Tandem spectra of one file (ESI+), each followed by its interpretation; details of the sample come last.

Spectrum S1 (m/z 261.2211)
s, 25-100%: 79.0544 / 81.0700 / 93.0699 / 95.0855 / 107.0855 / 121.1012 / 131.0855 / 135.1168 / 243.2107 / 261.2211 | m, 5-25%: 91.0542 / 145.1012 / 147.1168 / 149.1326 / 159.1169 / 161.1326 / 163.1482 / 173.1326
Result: Composition C18H29O+; not identified further. Class: Fatty Acyls. Possibly formed in the source. Estimated probability 1.00. RT 13.6 min.
Peak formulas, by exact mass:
261.2211 C18H29O+ precursor
243.2107 C18H27+ (loss of H2O)
173.1326 C13H17+ (loss of C5H12O)
163.1482 C12H19+ (loss of C6H10O)
161.1326 C12H17+ (loss of C6H12O)
159.1169 C12H15+ (loss of C6H14O)
149.1326 C11H17+ (loss of C7H12O)
147.1168 C11H15+ (loss of C7H14O)
145.1012 C11H13+ (loss of C7H16O)
135.1168 C10H15+ (loss of C8H14O)
131.0855 C10H11+ (loss of C8H18O)
121.1012 C9H13+ (loss of C9H16O)
107.0855 C8H11+ (loss of C10H18O)
95.0855 C7H11+ (loss of C11H18O)
93.0699 C7H9+ (loss of C11H20O)
91.0542 C7H7+ (loss of C11H22O)
81.0700 C6H9+ (loss of C12H20O)
79.0544 C6H7+ (loss of C12H22O)

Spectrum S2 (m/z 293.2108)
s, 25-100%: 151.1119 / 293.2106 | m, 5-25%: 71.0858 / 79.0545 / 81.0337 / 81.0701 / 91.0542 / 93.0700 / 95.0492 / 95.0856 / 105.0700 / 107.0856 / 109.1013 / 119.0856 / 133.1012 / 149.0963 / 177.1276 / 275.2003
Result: Composition C18H29O3+; not identified further. Estimated probability 1.00. RT 13.6 min.
Peak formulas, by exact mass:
293.2106 C18H29O3+ precursor
275.2003 C18H27O2+ (loss of H2O)
177.1276 C12H17O+ (loss of C6H12O2)
151.1119 C10H15O+ (loss of C8H14O2)
149.0963 C10H13O+ (loss of C8H16O2)
133.1012 C10H13+ (loss of C8H16O3)
119.0856 C9H11+ (loss of C9H18O3)
109.1013 C8H13+ (loss of C10H16O3)
107.0856 C8H11+ (loss of C10H18O3)
105.0700 C8H9+ (loss of C10H20O3)
95.0856 C7H11+ (loss of C11H18O3)
95.0492 C6H7O+ (loss of C12H22O2)
93.0700 C7H9+
91.0542 C7H7+
81.0701 C6H9+
81.0337 C5H5O+
79.0545 C6H7+
71.0858 C5H11+

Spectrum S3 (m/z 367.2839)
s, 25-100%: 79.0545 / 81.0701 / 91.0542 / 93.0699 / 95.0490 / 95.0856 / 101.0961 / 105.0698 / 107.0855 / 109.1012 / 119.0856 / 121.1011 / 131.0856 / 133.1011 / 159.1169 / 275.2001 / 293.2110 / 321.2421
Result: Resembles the [M+H-H2O]+ spectrum of FA 18:2;O3 (m/z 311.2217); the precursor differs by +C4H8. Ion formula C22H39O4+. Treat the relationship as a lead only. RT 13.6 min.
Peak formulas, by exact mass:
293.2110 C18H29O3+ (loss of C4H10O)
159.1169 C12H15+
133.1011 C10H13+
131.0856 C10H11+
121.1011 C9H13+
119.0856 C9H11+
109.1012 C8H13+
107.0855 C8H11+
105.0698 C8H9+
95.0856 C7H11+
95.0490 C6H7O+
93.0699 C7H9+
91.0542 C7H7+
81.0701 C6H9+
79.0545 C6H7+

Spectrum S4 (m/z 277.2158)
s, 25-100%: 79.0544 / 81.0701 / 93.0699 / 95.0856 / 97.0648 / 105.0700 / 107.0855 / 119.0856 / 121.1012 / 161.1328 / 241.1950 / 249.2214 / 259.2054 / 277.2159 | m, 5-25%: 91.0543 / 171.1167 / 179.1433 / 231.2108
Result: Composition C18H29O2+; not identified further. Estimated probability 1.00. RT 13.6 min.
Peak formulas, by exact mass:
277.2159 C18H29O2+ precursor
259.2054 C18H27O+ (loss of H2O)
249.2214 C17H29O+ (loss of CO)
241.1950 C18H25+ (loss of 2 H2O)
231.2108 C17H27+ (loss of CH2O2)
179.1433 C12H19O+ (loss of C6H10O)
161.1328 C12H17+ (loss of C6H12O2)
121.1012 C9H13+ (loss of C9H16O2)
119.0856 C9H11+ (loss of C9H18O2)
107.0855 C8H11+ (loss of C10H18O2)
105.0700 C8H9+ (loss of C10H20O2)
97.0648 C6H9O+ (loss of C12H20O)
95.0856 C7H11+ (loss of C11H18O2)
93.0699 C7H9+ (loss of C11H20O2)
91.0543 C7H7+ (loss of C11H22O2)
81.0701 C6H9+ (loss of C12H20O2)
79.0544 C6H7+ (loss of C12H22O2)

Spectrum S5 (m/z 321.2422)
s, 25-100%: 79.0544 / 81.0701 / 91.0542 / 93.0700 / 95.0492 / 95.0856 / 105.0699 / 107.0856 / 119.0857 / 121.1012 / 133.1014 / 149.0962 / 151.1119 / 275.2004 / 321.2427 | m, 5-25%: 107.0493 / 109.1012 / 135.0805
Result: Composition C20H33O3+; not identified further. Estimated probability 1.00. RT 13.6 min.
Peak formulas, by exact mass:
321.2427 C20H33O3+ precursor
275.2004 C18H27O2+ (loss of C2H6O)
151.1119 C10H15O+ (loss of C10H18O2)
149.0962 C10H13O+ (loss of C10H20O2)
135.0805 C9H11O+ (loss of C11H22O2)
133.1014 C10H13+ (loss of C10H20O3)
121.1012 C9H13+
119.0857 C9H11+
109.1012 C8H13+
107.0856 C8H11+
107.0493 C7H7O+
105.0699 C8H9+
95.0856 C7H11+
95.0492 C6H7O+
93.0700 C7H9+
91.0542 C7H7+
81.0701 C6H9+
79.0544 C6H7+

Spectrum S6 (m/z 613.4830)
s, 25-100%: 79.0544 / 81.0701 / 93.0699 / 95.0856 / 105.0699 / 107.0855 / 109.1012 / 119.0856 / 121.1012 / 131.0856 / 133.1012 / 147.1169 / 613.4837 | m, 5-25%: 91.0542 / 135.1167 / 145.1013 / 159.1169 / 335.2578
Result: Composition C39H65O5+; not identified further. Estimated probability 1.00. RT 13.7 min.
Peak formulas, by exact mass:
613.4837 C39H65O5+ precursor
335.2578 C21H35O3+
159.1169 C12H15+
147.1169 C11H15+
145.1013 C11H13+
135.1167 C10H15+
133.1012 C10H13+
131.0856 C10H11+
121.1012 C9H13+
119.0856 C9H11+
109.1012 C8H13+
107.0855 C8H11+
105.0699 C8H9+
95.0856 C7H11+
93.0699 C7H9+
91.0542 C7H7+
81.0701 C6H9+
79.0544 C6H7+

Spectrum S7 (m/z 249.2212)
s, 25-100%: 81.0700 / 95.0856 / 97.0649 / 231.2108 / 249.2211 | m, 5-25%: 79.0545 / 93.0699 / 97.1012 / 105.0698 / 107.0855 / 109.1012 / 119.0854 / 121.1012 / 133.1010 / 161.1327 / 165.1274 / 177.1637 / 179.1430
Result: Composition C17H29O+; not identified further. Estimated probability 0.99. RT 13.7 min.
Peak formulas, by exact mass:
249.2211 C17H29O+ precursor
231.2108 C17H27+ (loss of H2O)
179.1430 C12H19O+ (loss of C5H10)
177.1637 C13H21+ (loss of C4H8O)
165.1274 C11H17O+ (loss of C6H12)
161.1327 C12H17+ (loss of C5H12O)
133.1010 C10H13+ (loss of C7H16O)
121.1012 C9H13+ (loss of C8H16O)
119.0854 C9H11+ (loss of C8H18O)
109.1012 C8H13+ (loss of C9H16O)
107.0855 C8H11+ (loss of C9H18O)
105.0698 C8H9+ (loss of C9H20O)
97.1012 C7H13+ (loss of C10H16O)
97.0649 C6H9O+ (loss of C11H20)
95.0856 C7H11+ (loss of C10H18O)
93.0699 C7H9+ (loss of C10H20O)
81.0700 C6H9+ (loss of C11H20O)
79.0545 C6H7+ (loss of C11H22O)

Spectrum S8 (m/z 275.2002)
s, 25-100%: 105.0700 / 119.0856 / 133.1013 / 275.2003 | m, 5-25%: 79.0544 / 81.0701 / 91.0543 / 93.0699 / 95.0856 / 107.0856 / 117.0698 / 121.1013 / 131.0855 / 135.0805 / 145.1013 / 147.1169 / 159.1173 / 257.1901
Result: Composition C18H27O2+; not identified further. Possibly formed in the source. Estimated probability 1.00. RT 13.7 min.
Peak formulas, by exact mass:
275.2003 C18H27O2+ precursor
257.1901 C18H25O+ (loss of H2O)
159.1173 C12H15+ (loss of C6H12O2)
147.1169 C11H15+ (loss of C7H12O2)
145.1013 C11H13+ (loss of C7H14O2)
135.0805 C9H11O+ (loss of C9H16O)
133.1013 C10H13+ (loss of C8H14O2)
131.0855 C10H11+ (loss of C8H16O2)
121.1013 C9H13+ (loss of C9H14O2)
119.0856 C9H11+ (loss of C9H16O2)
117.0698 C9H9+ (loss of C9H18O2)
107.0856 C8H11+ (loss of C10H16O2)
105.0700 C8H9+ (loss of C10H18O2)
95.0856 C7H11+ (loss of C11H16O2)
93.0699 C7H9+ (loss of C11H18O2)
91.0543 C7H7+ (loss of C11H20O2)
81.0701 C6H9+ (loss of C12H18O2)
79.0544 C6H7+ (loss of C12H20O2)

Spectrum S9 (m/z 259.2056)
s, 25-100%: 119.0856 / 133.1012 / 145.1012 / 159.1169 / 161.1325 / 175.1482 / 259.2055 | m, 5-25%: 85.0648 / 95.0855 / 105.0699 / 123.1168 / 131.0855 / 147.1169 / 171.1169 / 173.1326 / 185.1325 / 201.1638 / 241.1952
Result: Composition C18H27O+; not identified further. Estimated probability 1.00. RT 13.7 min.
Peak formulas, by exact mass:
259.2055 C18H27O+ precursor
241.1952 C18H25+ (loss of H2O)
201.1638 C15H21+ (loss of C3H6O)
185.1325 C14H17+ (loss of C4H10O)
175.1482 C13H19+ (loss of C5H8O)
173.1326 C13H17+ (loss of C5H10O)
171.1169 C13H15+ (loss of C5H12O)
161.1325 C12H17+ (loss of C6H10O)
159.1169 C12H15+ (loss of C6H12O)
147.1169 C11H15+ (loss of C7H12O)
145.1012 C11H13+ (loss of C7H14O)
133.1012 C10H13+ (loss of C8H14O)
131.0855 C10H11+ (loss of C8H16O)
123.1168 C9H15+ (loss of C9H12O)
119.0856 C9H11+ (loss of C9H16O)
105.0699 C8H9+ (loss of C10H18O)
95.0855 C7H11+ (loss of C11H16O)
85.0648 C5H9O+ (loss of C13H18)

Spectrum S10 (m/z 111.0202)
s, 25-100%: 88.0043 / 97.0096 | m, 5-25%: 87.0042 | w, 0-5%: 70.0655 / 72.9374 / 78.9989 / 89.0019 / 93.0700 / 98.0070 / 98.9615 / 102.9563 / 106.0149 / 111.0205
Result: Unknown. RT 13.8 min.

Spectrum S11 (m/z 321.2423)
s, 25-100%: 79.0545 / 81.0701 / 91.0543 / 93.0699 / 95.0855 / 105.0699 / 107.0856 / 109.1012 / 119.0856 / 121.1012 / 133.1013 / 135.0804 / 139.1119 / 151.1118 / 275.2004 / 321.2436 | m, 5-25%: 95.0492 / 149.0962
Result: Composition C20H33O3+; not identified further. Estimated probability 1.00. RT 13.8 min.
Peak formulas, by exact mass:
321.2436 C20H33O3+ precursor
275.2004 C18H27O2+ (loss of C2H6O)
151.1118 C10H15O+ (loss of C10H18O2)
149.0962 C10H13O+ (loss of C10H20O2)
139.1119 C9H15O+ (loss of C11H18O2)
135.0804 C9H11O+ (loss of C11H22O2)
133.1013 C10H13+ (loss of C10H20O3)
121.1012 C9H13+
119.0856 C9H11+
109.1012 C8H13+
107.0856 C8H11+
105.0699 C8H9+
95.0855 C7H11+
95.0492 C6H7O+
93.0699 C7H9+
91.0543 C7H7+
81.0701 C6H9+
79.0545 C6H7+

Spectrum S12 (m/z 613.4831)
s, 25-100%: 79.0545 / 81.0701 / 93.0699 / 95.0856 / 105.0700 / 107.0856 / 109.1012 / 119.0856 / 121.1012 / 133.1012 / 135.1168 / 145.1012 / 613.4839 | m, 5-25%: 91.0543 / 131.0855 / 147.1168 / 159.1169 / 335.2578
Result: Composition C39H65O5+; not identified further. Estimated probability 1.00. RT 13.8 min.
Peak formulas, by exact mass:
613.4839 C39H65O5+ precursor
335.2578 C21H35O3+
159.1169 C12H15+
147.1168 C11H15+
145.1012 C11H13+
135.1168 C10H15+
133.1012 C10H13+
131.0855 C10H11+
121.1012 C9H13+
119.0856 C9H11+
109.1012 C8H13+
107.0856 C8H11+
105.0700 C8H9+
95.0856 C7H11+
93.0699 C7H9+
91.0543 C7H7+
81.0701 C6H9+
79.0545 C6H7+

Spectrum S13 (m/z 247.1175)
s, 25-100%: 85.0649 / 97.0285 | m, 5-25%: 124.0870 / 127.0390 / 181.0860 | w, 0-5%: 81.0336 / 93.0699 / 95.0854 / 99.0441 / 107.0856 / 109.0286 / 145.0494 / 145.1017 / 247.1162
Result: Composition C11H19O6+; not identified further. Estimated probability 0.99. RT 13.8 min.
Peak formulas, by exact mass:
247.1162 C11H19O6+ precursor
181.0860 C10H13O3+ (loss of CH6O3)
127.0390 C6H7O3+ (loss of C5H12O3)
97.0285 C5H5O2+ (loss of C6H14O4)
85.0649 C5H9O+ (loss of C6H10O5)

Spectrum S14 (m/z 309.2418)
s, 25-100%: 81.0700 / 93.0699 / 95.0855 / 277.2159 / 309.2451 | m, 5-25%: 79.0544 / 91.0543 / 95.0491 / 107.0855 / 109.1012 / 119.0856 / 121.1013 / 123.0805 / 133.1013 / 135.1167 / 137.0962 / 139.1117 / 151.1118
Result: Composition C19H33O3+; not identified further. Class: Fatty Acyls. Estimated probability 1.00. RT 13.8 min.
Peak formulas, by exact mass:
309.2451 C19H33O3+ precursor
277.2159 C18H29O2+ (loss of CH4O)
151.1118 C10H15O+ (loss of C9H18O2)
139.1117 C9H15O+ (loss of C10H18O2)
137.0962 C9H13O+ (loss of C10H20O2)
135.1167 C10H15+ (loss of C9H18O3)
133.1013 C10H13+ (loss of C9H20O3)
123.0805 C8H11O+ (loss of C11H22O2)
121.1013 C9H13+ (loss of C10H20O3)
119.0856 C9H11+ (loss of C10H22O3)
109.1012 C8H13+
107.0855 C8H11+
95.0855 C7H11+
95.0491 C6H7O+
93.0699 C7H9+
91.0543 C7H7+
81.0700 C6H9+
79.0544 C6H7+

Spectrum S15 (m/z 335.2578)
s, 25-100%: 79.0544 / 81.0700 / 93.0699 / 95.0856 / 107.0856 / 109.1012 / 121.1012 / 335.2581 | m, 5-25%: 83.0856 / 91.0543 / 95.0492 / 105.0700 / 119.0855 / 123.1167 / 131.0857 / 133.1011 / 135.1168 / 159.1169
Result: Composition C21H35O3+; not identified further. Estimated probability 1.00. RT 13.8 min.
Peak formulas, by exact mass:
335.2581 C21H35O3+ precursor
159.1169 C12H15+ (loss of C9H20O3)
135.1168 C10H15+
133.1011 C10H13+
131.0857 C10H11+
123.1167 C9H15+
121.1012 C9H13+
119.0855 C9H11+
109.1012 C8H13+
107.0856 C8H11+
105.0700 C8H9+
95.0856 C7H11+
95.0492 C6H7O+
93.0699 C7H9+
91.0543 C7H7+
83.0856 C6H11+
81.0700 C6H9+
79.0544 C6H7+

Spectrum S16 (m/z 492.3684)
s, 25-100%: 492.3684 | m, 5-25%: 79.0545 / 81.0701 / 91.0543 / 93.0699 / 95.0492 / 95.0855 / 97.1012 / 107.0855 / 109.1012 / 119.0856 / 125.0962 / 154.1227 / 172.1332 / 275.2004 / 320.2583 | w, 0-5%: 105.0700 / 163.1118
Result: Best ion formula, uncertain: C29H50NO5+. Estimated probability 0.74. RT 13.8 min.
Peak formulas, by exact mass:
492.3684 C29H50NO5+ precursor
320.2583 C20H34NO2+ (loss of C9H16O3)
275.2004 C18H27O2+
172.1332 C9H18NO2+
163.1118 C11H15O+
154.1227 C9H16NO+
125.0962 C8H13O+
119.0856 C9H11+
109.1012 C8H13+
107.0855 C8H11+
105.0700 C8H9+
97.1012 C7H13+
95.0855 C7H11+
95.0492 C6H7O+
93.0699 C7H9+
91.0543 C7H7+
81.0701 C6H9+
79.0545 C6H7+

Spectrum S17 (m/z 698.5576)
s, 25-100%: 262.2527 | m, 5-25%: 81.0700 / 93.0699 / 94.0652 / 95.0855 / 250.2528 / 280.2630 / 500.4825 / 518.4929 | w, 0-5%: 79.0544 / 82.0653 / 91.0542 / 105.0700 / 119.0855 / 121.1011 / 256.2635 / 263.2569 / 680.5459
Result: C40H76NO8+; most likely C40H75NO8 as [M+H]+. No structure assigned. Estimated probability 0.99. RT 13.8 min.
Peak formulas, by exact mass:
680.5459 C40H74NO7+ (loss of H2O)
518.4929 C34H64NO2+ (loss of C6H12O6)
500.4825 C34H62NO+ (loss of C6H14O7)
280.2630 C18H34NO+
262.2527 C18H32N+
250.2528 C17H32N+
95.0855 C7H11+
94.0652 C6H8N+
93.0699 C7H9+
81.0700 C6H9+

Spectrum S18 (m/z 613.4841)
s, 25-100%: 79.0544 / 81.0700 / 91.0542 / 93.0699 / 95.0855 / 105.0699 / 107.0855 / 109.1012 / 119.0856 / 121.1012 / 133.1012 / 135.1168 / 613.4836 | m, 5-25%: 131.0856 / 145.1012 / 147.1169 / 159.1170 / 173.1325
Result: Composition C39H65O5+; not identified further. Estimated probability 1.00. RT 13.9 min.
Peak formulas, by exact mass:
613.4836 C39H65O5+ precursor
173.1325 C13H17+
159.1170 C12H15+
147.1169 C11H15+
145.1012 C11H13+
135.1168 C10H15+
133.1012 C10H13+
131.0856 C10H11+
121.1012 C9H13+
119.0856 C9H11+
109.1012 C8H13+
107.0855 C8H11+
105.0699 C8H9+
95.0855 C7H11+
93.0699 C7H9+
91.0542 C7H7+
81.0700 C6H9+
79.0544 C6H7+

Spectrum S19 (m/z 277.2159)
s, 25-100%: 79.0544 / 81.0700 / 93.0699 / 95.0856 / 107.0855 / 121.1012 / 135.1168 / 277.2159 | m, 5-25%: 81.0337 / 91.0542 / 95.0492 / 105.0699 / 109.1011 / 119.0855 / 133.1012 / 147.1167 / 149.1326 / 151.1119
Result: Composition C18H29O2+; not identified further. Possibly formed in the source. Estimated probability 1.00. RT 13.9 min.
Peak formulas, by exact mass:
277.2159 C18H29O2+ precursor
151.1119 C10H15O+ (loss of C8H14O)
149.1326 C11H17+ (loss of C7H12O2)
147.1167 C11H15+ (loss of C7H14O2)
135.1168 C10H15+ (loss of C8H14O2)
133.1012 C10H13+ (loss of C8H16O2)
121.1012 C9H13+ (loss of C9H16O2)
119.0855 C9H11+ (loss of C9H18O2)
109.1011 C8H13+ (loss of C10H16O2)
107.0855 C8H11+ (loss of C10H18O2)
105.0699 C8H9+ (loss of C10H20O2)
95.0856 C7H11+ (loss of C11H18O2)
95.0492 C6H7O+ (loss of C12H22O)
93.0699 C7H9+ (loss of C11H20O2)
91.0542 C7H7+ (loss of C11H22O2)
81.0700 C6H9+ (loss of C12H20O2)
81.0337 C5H5O+ (loss of C13H24O)
79.0544 C6H7+ (loss of C12H22O2)

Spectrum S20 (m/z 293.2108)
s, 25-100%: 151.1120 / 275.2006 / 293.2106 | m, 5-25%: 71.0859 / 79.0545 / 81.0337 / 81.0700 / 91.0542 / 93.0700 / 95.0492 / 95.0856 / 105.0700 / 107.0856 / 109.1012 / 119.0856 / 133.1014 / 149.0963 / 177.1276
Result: Composition C18H29O3+; not identified further. Estimated probability 1.00. RT 13.9 min.
Peak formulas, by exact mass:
293.2106 C18H29O3+ precursor
275.2006 C18H27O2+ (loss of H2O)
177.1276 C12H17O+ (loss of C6H12O2)
151.1120 C10H15O+ (loss of C8H14O2)
149.0963 C10H13O+ (loss of C8H16O2)
133.1014 C10H13+ (loss of C8H16O3)
119.0856 C9H11+ (loss of C9H18O3)
109.1012 C8H13+ (loss of C10H16O3)
107.0856 C8H11+ (loss of C10H18O3)
105.0700 C8H9+ (loss of C10H20O3)
95.0856 C7H11+ (loss of C11H18O3)
95.0492 C6H7O+ (loss of C12H22O2)
93.0700 C7H9+
91.0542 C7H7+
81.0700 C6H9+
81.0337 C5H5O+
79.0545 C6H7+
71.0859 C5H11+

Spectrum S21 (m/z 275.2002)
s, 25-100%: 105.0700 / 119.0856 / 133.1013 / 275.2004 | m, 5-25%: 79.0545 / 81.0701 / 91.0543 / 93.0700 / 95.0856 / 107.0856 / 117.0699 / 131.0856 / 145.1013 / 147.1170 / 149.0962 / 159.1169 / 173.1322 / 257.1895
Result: Composition C18H27O2+; not identified further. Possibly formed in the source. Estimated probability 1.00. RT 13.9 min.
Peak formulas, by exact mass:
275.2004 C18H27O2+ precursor
257.1895 C18H25O+ (loss of H2O)
173.1322 C13H17+ (loss of C5H10O2)
159.1169 C12H15+ (loss of C6H12O2)
149.0962 C10H13O+ (loss of C8H14O)
147.1170 C11H15+ (loss of C7H12O2)
145.1013 C11H13+ (loss of C7H14O2)
133.1013 C10H13+ (loss of C8H14O2)
131.0856 C10H11+ (loss of C8H16O2)
119.0856 C9H11+ (loss of C9H16O2)
117.0699 C9H9+ (loss of C9H18O2)
107.0856 C8H11+ (loss of C10H16O2)
105.0700 C8H9+ (loss of C10H18O2)
95.0856 C7H11+ (loss of C11H16O2)
93.0700 C7H9+ (loss of C11H18O2)
91.0543 C7H7+ (loss of C11H20O2)
81.0701 C6H9+ (loss of C12H18O2)
79.0545 C6H7+ (loss of C12H20O2)

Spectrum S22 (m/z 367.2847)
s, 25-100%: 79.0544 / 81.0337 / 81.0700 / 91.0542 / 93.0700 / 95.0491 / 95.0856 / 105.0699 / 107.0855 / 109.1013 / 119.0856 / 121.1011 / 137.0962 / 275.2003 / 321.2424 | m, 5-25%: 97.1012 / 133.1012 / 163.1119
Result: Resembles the [M+H-H2O]+ spectrum of FA 18:2;O3 (m/z 311.2217); the precursor differs by +C4H8. Ion formula C22H39O4+. The formula is firmer than the structure. RT 13.9 min.
Peak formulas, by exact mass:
163.1119 C11H15O+
137.0962 C9H13O+
133.1012 C10H13+
121.1011 C9H13+
119.0856 C9H11+
109.1013 C8H13+
107.0855 C8H11+
105.0699 C8H9+
97.1012 C7H13+
95.0856 C7H11+
95.0491 C6H7O+
93.0700 C7H9+
91.0542 C7H7+
81.0700 C6H9+
79.0544 C6H7+

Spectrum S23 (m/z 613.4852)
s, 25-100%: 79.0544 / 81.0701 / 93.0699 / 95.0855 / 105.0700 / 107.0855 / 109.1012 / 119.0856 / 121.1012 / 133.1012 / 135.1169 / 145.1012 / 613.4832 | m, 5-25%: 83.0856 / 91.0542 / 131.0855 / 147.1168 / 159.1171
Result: Composition C39H65O5+; not identified further. Estimated probability 1.00. RT 13.9 min.
Peak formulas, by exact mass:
613.4832 C39H65O5+ precursor
159.1171 C12H15+
147.1168 C11H15+
145.1012 C11H13+
135.1169 C10H15+
133.1012 C10H13+
131.0855 C10H11+
121.1012 C9H13+
119.0856 C9H11+
109.1012 C8H13+
107.0855 C8H11+
105.0700 C8H9+
95.0855 C7H11+
93.0699 C7H9+
91.0542 C7H7+
83.0856 C6H11+
81.0701 C6H9+
79.0544 C6H7+

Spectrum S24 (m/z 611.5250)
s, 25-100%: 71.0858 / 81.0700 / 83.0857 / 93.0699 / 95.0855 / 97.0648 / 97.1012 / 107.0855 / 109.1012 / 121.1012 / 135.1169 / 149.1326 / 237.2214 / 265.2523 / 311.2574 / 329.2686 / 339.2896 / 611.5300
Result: No confident match or formula. RT 13.9 min.

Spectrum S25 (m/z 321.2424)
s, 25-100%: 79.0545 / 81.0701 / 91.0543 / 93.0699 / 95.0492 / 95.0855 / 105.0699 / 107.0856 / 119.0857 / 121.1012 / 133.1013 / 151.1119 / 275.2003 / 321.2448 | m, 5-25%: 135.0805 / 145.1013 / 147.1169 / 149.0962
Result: Composition C20H33O3+; not identified further. Estimated probability 1.00. RT 13.9 min.
Peak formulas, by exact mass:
321.2448 C20H33O3+ precursor
275.2003 C18H27O2+ (loss of C2H6O)
151.1119 C10H15O+ (loss of C10H18O2)
149.0962 C10H13O+ (loss of C10H20O2)
147.1169 C11H15+ (loss of C9H18O3)
145.1013 C11H13+ (loss of C9H20O3)
135.0805 C9H11O+ (loss of C11H22O2)
133.1013 C10H13+ (loss of C10H20O3)
121.1012 C9H13+
119.0857 C9H11+
107.0856 C8H11+
105.0699 C8H9+
95.0855 C7H11+
95.0492 C6H7O+
93.0699 C7H9+
91.0543 C7H7+
81.0701 C6H9+
79.0545 C6H7+

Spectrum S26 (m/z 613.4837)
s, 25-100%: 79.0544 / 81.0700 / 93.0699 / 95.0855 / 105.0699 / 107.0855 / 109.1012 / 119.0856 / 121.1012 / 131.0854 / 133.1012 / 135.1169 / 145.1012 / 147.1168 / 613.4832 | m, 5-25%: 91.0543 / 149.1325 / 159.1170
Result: C39H65O5+; most likely C39H64O5 as [M+H]+. No structure assigned. Class: Glycerolipids. Estimated probability 0.94. RT 14.0 min.
Peak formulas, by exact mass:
613.4832 C39H65O5+ precursor
159.1170 C12H15+
149.1325 C11H17+
147.1168 C11H15+
145.1012 C11H13+
135.1169 C10H15+
133.1012 C10H13+
131.0854 C10H11+
121.1012 C9H13+
119.0856 C9H11+
109.1012 C8H13+
107.0855 C8H11+
105.0699 C8H9+
95.0855 C7H11+
93.0699 C7H9+
91.0543 C7H7+
81.0700 C6H9+
79.0544 C6H7+

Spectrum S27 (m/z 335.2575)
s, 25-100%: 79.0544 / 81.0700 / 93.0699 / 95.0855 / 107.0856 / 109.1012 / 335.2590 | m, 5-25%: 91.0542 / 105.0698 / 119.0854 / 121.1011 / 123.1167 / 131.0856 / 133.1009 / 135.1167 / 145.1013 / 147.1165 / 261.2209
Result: Composition C21H35O3+; not identified further. Estimated probability 1.00. RT 14.0 min.
Peak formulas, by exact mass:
335.2590 C21H35O3+ precursor
261.2209 C18H29O+ (loss of C3H6O2)
147.1165 C11H15+ (loss of C10H20O3)
145.1013 C11H13+ (loss of C10H22O3)
135.1167 C10H15+
133.1009 C10H13+
131.0856 C10H11+
123.1167 C9H15+
121.1011 C9H13+
119.0854 C9H11+
109.1012 C8H13+
107.0856 C8H11+
105.0698 C8H9+
95.0855 C7H11+
93.0699 C7H9+
91.0542 C7H7+
81.0700 C6H9+
79.0544 C6H7+

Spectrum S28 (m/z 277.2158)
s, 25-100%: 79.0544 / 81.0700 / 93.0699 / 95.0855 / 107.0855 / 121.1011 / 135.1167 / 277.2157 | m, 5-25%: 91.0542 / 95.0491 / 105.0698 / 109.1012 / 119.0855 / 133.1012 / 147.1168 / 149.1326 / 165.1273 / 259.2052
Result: Composition C18H29O2+; not identified further. Estimated probability 1.00. RT 14.0 min.
Peak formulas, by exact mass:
277.2157 C18H29O2+ precursor
259.2052 C18H27O+ (loss of H2O)
165.1273 C11H17O+ (loss of C7H12O)
149.1326 C11H17+ (loss of C7H12O2)
147.1168 C11H15+ (loss of C7H14O2)
135.1167 C10H15+ (loss of C8H14O2)
133.1012 C10H13+ (loss of C8H16O2)
121.1011 C9H13+ (loss of C9H16O2)
119.0855 C9H11+ (loss of C9H18O2)
109.1012 C8H13+ (loss of C10H16O2)
107.0855 C8H11+ (loss of C10H18O2)
105.0698 C8H9+ (loss of C10H20O2)
95.0855 C7H11+ (loss of C11H18O2)
95.0491 C6H7O+ (loss of C12H22O)
93.0699 C7H9+ (loss of C11H20O2)
91.0542 C7H7+ (loss of C11H22O2)
81.0700 C6H9+ (loss of C12H20O2)
79.0544 C6H7+ (loss of C12H22O2)

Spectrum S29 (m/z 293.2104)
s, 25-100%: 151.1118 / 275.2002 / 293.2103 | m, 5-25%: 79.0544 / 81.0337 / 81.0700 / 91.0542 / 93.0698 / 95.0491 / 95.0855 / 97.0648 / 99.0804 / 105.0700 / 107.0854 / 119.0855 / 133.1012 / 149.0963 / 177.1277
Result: Composition C18H29O3+; not identified further. Estimated probability 1.00. RT 14.0 min.
Peak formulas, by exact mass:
293.2103 C18H29O3+ precursor
275.2002 C18H27O2+ (loss of H2O)
177.1277 C12H17O+ (loss of C6H12O2)
151.1118 C10H15O+ (loss of C8H14O2)
149.0963 C10H13O+ (loss of C8H16O2)
133.1012 C10H13+ (loss of C8H16O3)
119.0855 C9H11+ (loss of C9H18O3)
107.0854 C8H11+ (loss of C10H18O3)
105.0700 C8H9+ (loss of C10H20O3)
99.0804 C6H11O+ (loss of C12H18O2)
97.0648 C6H9O+ (loss of C12H20O2)
95.0855 C7H11+ (loss of C11H18O3)
95.0491 C6H7O+ (loss of C12H22O2)
93.0698 C7H9+
91.0542 C7H7+
81.0700 C6H9+
81.0337 C5H5O+
79.0544 C6H7+

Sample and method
Species: Solanum lycopersicum
Mass spectrometer: Q Exactive
Method: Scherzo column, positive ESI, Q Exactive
Material: Seedling
Extract: methanol-water (1:1)
Time: 1 days post planting
Study: Tomato Endophyte Positive Mode
